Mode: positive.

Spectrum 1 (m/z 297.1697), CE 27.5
over 30%: 53.0395 [C4H5+] 67.0551 [C5H7+] 79.0550 [C6H7+] 81.0342 [C5H5O+] 81.0706 [C6H9+] 93.0705 [C7H9+] 95.0861 [C7H11+] 107.0496 [C7H7O+ (C9H18O4 lost)] 135.1168 [C10H15+ (C6H10O5 lost)] 159.1167 [C12H15+ (C4H10O5 lost)] 177.1275 [C12H17O+ (C4H8O4 lost)] 187.1121 [C13H15O+ (C3H10O4 lost)] 241.1437 [C13H21O4+ (C3H4O lost)] 279.1591 [C16H23O4+ (H2O lost)] 297.1694 [C16H25O5+ precursor]
5 to 30%: 57.0344 [C3H5O+] 91.0548 [C7H7+] 123.0807 [C8H11O+ (C8H14O4 lost)]
Best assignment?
The ion is C16H25O5+. Confidence 0.98.

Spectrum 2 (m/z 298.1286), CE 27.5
over 30%: 72.0452 [C3H6NO+] 181.0860 [C10H13O3+ (C4H7NO3 lost)] 199.0967 [C10H15O4+ (C4H5NO2 lost)] 226.1076 [C11H16NO4+ (C3H4O2 lost)]
5 to 30%: 57.0345 [C3H5O+] 69.0708 [C5H9+] 79.0550 [C6H7+] 81.0706 [C6H9+] 85.0292 [C4H5O2+] 91.0548 [C7H7+] 93.0706 [C7H9+] 95.0497 [C6H7O+] 109.0653 [C7H9O+ (C7H11NO5 lost)] 134.0966 [C9H12N+ (C5H8O6 lost)] 135.0808 [C9H11O+ (C5H9NO5 lost)] 136.0621 139.0755 [C8H11O2+ (C6H9NO4 lost)] 298.1269 [C14H20NO6+ precursor]
Best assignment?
Ion formula probably C14H20NO6+. Confidence 0.82.

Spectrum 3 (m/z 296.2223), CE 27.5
over 30%: 121.0652 [C8H9O+ (C9H21NO2 lost)] 126.0223 176.1436 [C12H18N+ (C5H12O3 lost)] 252.1961 [C15H26NO2+ (C2H4O lost)] 296.2225 [C17H30NO3+ precursor]
5 to 30%: 69.0708 [C5H9+] 81.0707 [C6H9+] 91.0548 [C7H7+] 93.0705 [C7H9+] 103.0548 [C8H7+ (C9H23NO3 lost)] 105.0702 [C8H9+ (C9H21NO3 lost)] 108.0812 [C7H10N+ (C10H20O3 lost)] 122.0968 [C8H12N+ (C9H18O3 lost)] 135.1172 [C10H15+ (C7H15NO3 lost)] 150.1281 [C10H16N+ (C7H14O3 lost)] 151.1360 206.1906 [C14H24N+ (C3H6O3 lost)] 278.1432
What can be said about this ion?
The ion is C17H30NO3+. Confidence 0.95.

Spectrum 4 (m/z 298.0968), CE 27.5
over 30%: 136.0619 [C5H6N5+ protonated adenine]
5 to 30%: 298.0968 [C11H16N5O3S+ precursor]
up to 5%: 61.0115 [C2H5S+]
What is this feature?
Putatively 5'-methylthioadenosine (C11H15N5O3S, [M+H]+): CSCC1OC(n2cnc3c(N)ncnc32)C(O)C1O. Compound class: Nucleosides, nucleotides, and analogues / 5-deoxyribonucleosides.

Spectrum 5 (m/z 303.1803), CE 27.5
over 30%: 67.0551 [C5H7+] 81.0706 [C6H9+] 91.0549 [C7H7+] 95.0861 [C7H11+] 105.0703 [C8H9+ (C7H18O6 lost)] 119.0860 [C9H11+ (C6H16O6 lost)] 123.1171 [C9H15+ (C6H12O6 lost)] 147.1170 [C11H15+ (C4H12O6 lost)] 165.1277 [C11H17O+ (C4H10O5 lost)] 267.1594 [C15H23O4+ (2 H2O lost)] 285.1697 [C15H25O5+ (H2O lost)]
5 to 30%: 55.0552 [C4H7+] 69.0707 [C5H9+] 79.0549 [C6H7+] 93.0706 [C7H9+] 107.0862 [C8H11+ (C7H16O6 lost)] 121.1015 [C9H13+ (C6H14O6 lost)] 137.0599 [C8H9O2+ (C7H18O4 lost)]
What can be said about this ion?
C15H27O6+; most likely C15H26O6 as [M+H]+. No structure assigned. Confidence 0.93.

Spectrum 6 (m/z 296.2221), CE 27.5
over 30%: 252.1960 [C15H26NO2+ (C2H4O lost)] 296.2220 [C17H30NO3+ precursor]
5 to 30%: 108.0813 [C7H10N+ (C10H20O3 lost)] 122.0967 [C8H12N+ (C9H18O3 lost)] 150.1279 [C10H16N+ (C7H14O3 lost)] 151.1358 152.1436 [C10H18N+ (C7H12O3 lost)] 254.2117 [C15H28NO2+ (C2H2O lost)]
up to 5%: 84.0816 93.0705 206.1909 [C14H24N+ (C3H6O3 lost)]
Best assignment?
The ion is C17H30NO3+. Confidence 0.95.

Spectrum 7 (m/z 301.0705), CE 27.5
over 30%: 301.0706 [C16H13O6+ precursor]
5 to 30%: 167.0341 [C8H7O4+ (C8H6O2 lost)] 203.0704 [C12H11O3+ (C4H2O3 lost)] 231.0652 [C13H11O4+ (C3H2O2 lost)] 245.0809 [C14H13O4+ (C2O2 lost)]
up to 5%: 68.9979 [C3HO2+] 107.0496 [C7H7O+ (C9H6O5 lost)] 161.0235 [C9H5O3+ (C7H8O3 lost)] 163.0385 [C9H7O3+ (C7H6O3 lost)] 171.0441 [C11H7O2+ (C5H6O4 lost)] 175.0390 [C10H7O3+ (C6H6O3 lost)] 175.0753 188.0471 216.0420 217.0856 [C13H13O3+ (C3O3 lost)] 259.0601 [C14H11O5+ (C2H2O lost)] 273.0759 [C15H13O5+ (CO lost)] 283.0597 [C16H11O5+ (H2O lost)]
Best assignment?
The ion is C16H13O6+. Confidence 1.00.

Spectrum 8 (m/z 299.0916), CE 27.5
over 30%: 107.0495 [C7H7O+ (C10H8O4 lost)] 193.0496 [C10H9O4+ (C7H6O lost)] 299.0912 [C17H15O5+ precursor]
Annotation?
C17H15O5+; most likely C17H14O5 as [M+H]+. No structure assigned. Class: Benzopyrans. Confidence 1.00.

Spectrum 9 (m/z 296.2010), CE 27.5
over 30%: 121.0651 [C8H9O+ (C12H17N lost)] 176.1436 [C12H18N+ (C8H8O lost)] 296.2012 [C20H26NO+ precursor]
5 to 30%: 91.0549 [C7H7+] 93.0705 [C7H9+] 103.0547 [C8H7+ (C12H19NO lost)]
up to 5%: 118.0656
Identity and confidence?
The ion is C20H26NO+. Confidence 0.99.

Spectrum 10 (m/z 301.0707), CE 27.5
over 30%: 301.0707 [C16H13O6+ precursor]
5 to 30%: 65.0395 [C5H5+] 209.0445 [C10H9O5+ (C6H4O lost)] 259.0602 [C14H11O5+ (C2H2O lost)]
up to 5%: 55.0550 [C4H7+] 67.0550 [C5H7+] 79.0547 [C6H7+] 97.1018 111.0443 [C6H7O2+ (C10H6O4 lost)] 121.0397 166.0269 167.0341 [C8H7O4+ (C8H6O2 lost)] 180.0417 184.0367 216.0421 [C12H8O4+•] 244.0365 258.0526 [C14H10O5+•] 286.0470 [C15H10O6+•]
Identity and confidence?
The ion is C16H13O6+. Class: Coumarins and derivatives. Confidence 1.00.

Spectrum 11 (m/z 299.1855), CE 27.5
over 30%: 67.0551 [C5H7+] 81.0706 [C6H9+] 91.0549 [C7H7+] 105.0704 [C8H9+ (C8H18O5 lost)] 119.0859 [C9H11+ (C7H16O5 lost)] 147.1170 [C11H15+ (C5H12O5 lost)] 165.1277 [C11H17O+ (C5H10O4 lost)] 299.1851 [C16H27O5+ precursor]
5 to 30%: 57.0344 [C3H5O+] 69.0707 [C5H9+] 79.0550 [C6H7+] 93.0706 [C7H9+] 95.0861 [C7H11+] 107.0860 [C8H11+ (C8H16O5 lost)] 121.1016 [C9H13+ (C7H14O5 lost)] 123.1171 [C9H15+ (C7H12O5 lost)] 271.0604 283.0605
What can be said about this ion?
The ion is C16H27O5+. Confidence 0.98.

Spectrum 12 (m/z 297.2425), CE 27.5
over 30%: 55.0552 [C4H7+] 67.0551 [C5H7+] 69.0707 [C5H9+] 79.0550 [C6H7+] 81.0706 [C6H9+] 83.0863 [C6H11+] 93.0705 [C7H9+] 95.0862 [C7H11+] 97.1018 [C7H13+] 107.0861 [C8H11+ (C10H22O3 lost)] 109.1016 [C8H13+ (C10H20O3 lost)] 125.0965 [C8H13O+ (C10H20O2 lost)] 261.2220 [C18H29O+ (2 H2O lost)] 279.2321 [C18H31O2+ (H2O lost)]
5 to 30%: 57.0709 [C4H9+] 135.1170 [C10H15+ (C8H18O3 lost)] 183.1384 [C11H19O2+ (C7H14O lost)] 189.1126
What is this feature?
The ion is C18H33O3+. Confidence 1.00.

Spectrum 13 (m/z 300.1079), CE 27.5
over 30%: 70.0660 [C4H8N+] 85.0291 [C4H5O2+] 86.0971 [C5H12N+] 116.0710 [C5H10NO2+ (C8H8O5 lost)] 120.0447 [C7H6NO+ (C6H12O6 lost)] 138.0551 [C7H8NO2+ (C6H10O5 lost)]
5 to 30%: 69.0343 [C4H5O+] 89.0604 [C4H9O2+] 97.0292 [C5H5O2+] 127.0392 [C6H7O3+ (C7H11NO4 lost)] 132.0446 [C8H6NO+ (C5H12O6 lost)] 134.0604 [C8H8NO+ (C5H10O6 lost)] 157.1339 162.0551 [C9H8NO2+ (C4H10O5 lost)] 180.0657 [C9H10NO3+ (C4H8O4 lost)] 185.1289 198.0553 [C12H8NO2+ (CH10O5 lost)] 264.0867 [C13H14NO5+ (2 H2O lost)]
What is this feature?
C13H18NO7+; most likely C13H17NO7 as [M+H]+. No structure assigned. Confidence 0.94.
Structure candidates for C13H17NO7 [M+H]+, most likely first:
O=C(O)c1ccccc1NC1OC(CO)C(O)C(O)C1O 36%
anthraniloyl-O-glucose, Nc1ccccc1C(=O)OC1OC(CO)C(O)C(O)C1O 5%
none of these 59%

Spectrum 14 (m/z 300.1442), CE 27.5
over 30%: 128.0344 [C5H6NO3+ (C9H16O3 lost)] 128.0707 [C6H10NO2+ (C8H12O4 lost)] 156.0655 [C7H10NO3+ (C7H12O3 lost)] 202.0710 [C8H12NO5+ (C6H10O lost)] 300.1439 [C14H22NO6+ precursor]
5 to 30%: 70.0659 [C4H8N+] 81.0706 [C6H9+] 84.0450 [C4H6NO+] 96.0449 [C5H6NO+] 102.0554 [C4H8NO2+ (C10H14O4 lost)] 138.0548 [C7H8NO2+ (C7H14O4 lost)] 142.0500 [C6H8NO3+ (C8H14O3 lost)] 157.0765 184.0607 [C8H10NO4+ (C6H12O2 lost)] 210.1125 [C11H16NO3+ (C3H6O3 lost)] 230.0657 [C9H12NO6+ (C5H10 lost)] 240.0881 [C11H14NO5+ (C3H8O lost)] 282.1334 [C14H20NO5+ (H2O lost)]
What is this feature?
The ion is C14H22NO6+. Confidence 0.98.

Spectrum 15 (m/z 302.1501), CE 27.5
over 30%: 70.0660 132.0810 [C9H10N+ (C7H10N2O3 lost)] 159.0919 [C10H11N2+ (C6H9NO3 lost)] 285.1235 [C16H17N2O3+ (NH3 lost)]
5 to 30%: 114.0554 116.0710 130.0653 142.0652 144.0809 [C10H10N+ (C6H10N2O3 lost)] 170.0603 [C11H8NO+ (C5H12N2O2 lost)] 302.1502 [C16H20N3O3+ precursor]
up to 5%: 125.0714 160.0760 171.0769 172.0756 257.1284 [C15H17N2O2+ (CH3NO lost)]
Which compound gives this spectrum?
Formula C16H19N3O3, ion [M+H]+. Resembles trp-pro (NC(Cc1c[nH]c2ccccc12)C(=O)N1CCCC1C(=O)O) but not peak for peak; possibly an isomer. Class: Organic acids and derivatives > Carboxylic acids and derivatives.

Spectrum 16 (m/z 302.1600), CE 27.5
over 30%: 85.0291 [C4H5O2+] 145.0497 [C6H9O4+ (C8H15NO2 lost)]
5 to 30%: 61.0293 [C2H5O2+] 69.0344 [C4H5O+] 81.0343 [C5H5O+] 86.0971 91.0396 [C3H7O3+] 97.0290 [C5H5O2+] 105.0705 [C8H9+ (C6H15NO6 lost)] 109.0289 [C6H5O2+ (C8H19NO4 lost)] 127.0393 [C6H7O3+ (C8H17NO3 lost)] 143.1182 163.0604 [C6H11O5+ (C8H13NO lost)]
up to 5%: 57.0344 [C3H5O+] 73.0292 99.0446 [C5H7O2+] 171.1129
Which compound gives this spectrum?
[M+NH4]+ of C14H20O6: Phenylethyl 2-Glucoside, OCC1OC(OCCc2ccccc2)C(O)C(O)C1O, or an isomer much like it. Class: Organooxygen compounds. Confidence 0.91.
Structure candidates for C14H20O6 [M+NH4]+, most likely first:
Phenylethyl 2-Glucoside, OCC1OC(OCCc2ccccc2)C(O)C(O)C1O 91%
none of these 9%

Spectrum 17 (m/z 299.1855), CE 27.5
over 30%: 67.0551 [C5H7+] 79.0550 [C6H7+] 81.0706 [C6H9+] 91.0548 [C7H7+] 93.0705 [C7H9+] 105.0704 [C8H9+ (C8H18O5 lost)] 119.0859 [C9H11+ (C7H16O5 lost)] 147.1170 [C11H15+ (C5H12O5 lost)] 171.1169 [C13H15+ (C3H12O5 lost)] 207.1384 [C13H19O2+ (C3H8O3 lost)] 281.1749 [C16H25O4+ (H2O lost)] 284.0680
5 to 30%: 55.0551 [C4H7+] 95.0497 [C6H7O+] 95.0862 [C7H11+] 107.0860 [C8H11+ (C8H16O5 lost)] 129.0701 [C10H9+ (C6H18O5 lost)] 189.1275 [C13H17O+ (C3H10O4 lost)]
Best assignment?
The ion is C16H27O5+. Confidence 0.99.

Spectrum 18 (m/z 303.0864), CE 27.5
over 30%: 123.0444 [C7H7O2+ (C9H8O4 lost)] 137.0598 [C8H9O2+ (C8H6O4 lost)] 151.0391 [C8H7O3+ (C8H8O3 lost)] 167.0705 [C9H11O3+ (C7H4O3 lost)] 179.0340 [C9H7O4+ (C7H8O2 lost)] 285.0759 [C16H13O5+ (H2O lost)] 303.0858 [C16H15O6+ precursor]
5 to 30%: 79.0549 [C6H7+] 100.1126 105.0704 [C8H9+ (C8H6O6 lost)] 107.0496 [C7H7O+ (C9H8O5 lost)] 121.0650 [C8H9O+ (C8H6O5 lost)] 127.0393 [C6H7O3+ (C10H8O3 lost)] 133.0651 [C9H9O+ (C7H6O5 lost)] 149.0599 [C9H9O2+ (C7H6O4 lost)] 153.0549 [C8H9O3+ (C8H6O3 lost)] 161.0600 [C10H9O2+ (C6H6O4 lost)] 177.0548 [C10H9O3+ (C6H6O3 lost)]
What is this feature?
C16H15O6+; most likely C16H14O6 as [M+H]+. No structure assigned. Confidence 0.98.
Structure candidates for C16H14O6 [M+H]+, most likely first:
ferreirin, COc1ccc(C2COc3cc(O)cc(O)c3C2=O)c(O)c1 14%
none of these 86%

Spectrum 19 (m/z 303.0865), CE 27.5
over 30%: 85.0403 135.0442 [C8H7O2+ (C8H8O4 lost)] 137.0598 [C8H9O2+ (C8H6O4 lost)] 141.0547 [C7H9O3+ (C9H6O3 lost)] 165.0549 [C9H9O3+ (C7H6O3 lost)] 169.0500 [C8H9O4+ (C8H6O2 lost)] 193.0497 [C10H9O4+ (C6H6O2 lost)] 275.0916 [C15H15O5+ (CO lost)]
5 to 30%: 81.0342 [C5H5O+] 85.0292 [C4H5O2+] 86.0972 107.0496 [C7H7O+ (C9H8O5 lost)] 109.0289 [C6H5O2+ (C10H10O4 lost)] 123.0444 [C7H7O2+ (C9H8O4 lost)] 127.0393 [C6H7O3+ (C10H8O3 lost)] 133.0287 [C8H5O2+ (C8H10O4 lost)] 153.0548 [C8H9O3+ (C8H6O3 lost)] 285.0756 [C16H13O5+ (H2O lost)]
What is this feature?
Formula C16H14O6 ([M+H]+), rings plus double bonds: 10. No structure assigned.

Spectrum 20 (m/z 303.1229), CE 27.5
over 30%: 123.0444 [C7H7O2+ (C10H12O3 lost)] 167.0705 [C9H11O3+ (C8H8O2 lost)]
5 to 30%: 67.0551 [C5H7+] 81.0706 [C6H9+] 95.0497 [C6H7O+] 105.0705 [C8H9+ (C9H10O5 lost)] 119.0858 [C9H11+ (C8H8O5 lost)] 133.0649 [C9H9O+ (C8H10O4 lost)] 137.0600 [C8H9O2+ (C9H10O3 lost)] 139.0755 [C8H11O2+ (C9H8O3 lost)] 147.1170 [C11H15+ (C6H4O5 lost)] 162.0678 165.1278 193.0862 [C11H13O3+ (C6H6O2 lost)] 267.1593 285.1696
up to 5%: 95.0861 [C7H11+] 149.0598 [C9H9O2+ (C8H10O3 lost)]
Identity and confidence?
C17H19O5+; most likely C17H18O5 as [M+H]+. No structure assigned. Confidence 0.92.
Structure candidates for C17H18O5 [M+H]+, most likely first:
COc1ccc(C2COc3cc(O)ccc3C2)c(OC)c1O 15%
3-(2-Hydroxy-3,4-dimethoxyphenyl)-7-chromanol, COc1ccc(C2COc3cc(O)ccc3C2)c(O)c1OC 6%
Sphaerosin, COc1c(O)ccc(C2COc3cc(O)ccc3C2)c1OC 4%
none of these 75%

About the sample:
Study organism: Robinia pseudoacacia
Mass spectrometer: Q Exactive
Data set: Reference metabolome of Robinia pseudoacacia, several tissues, redundant spectra removed
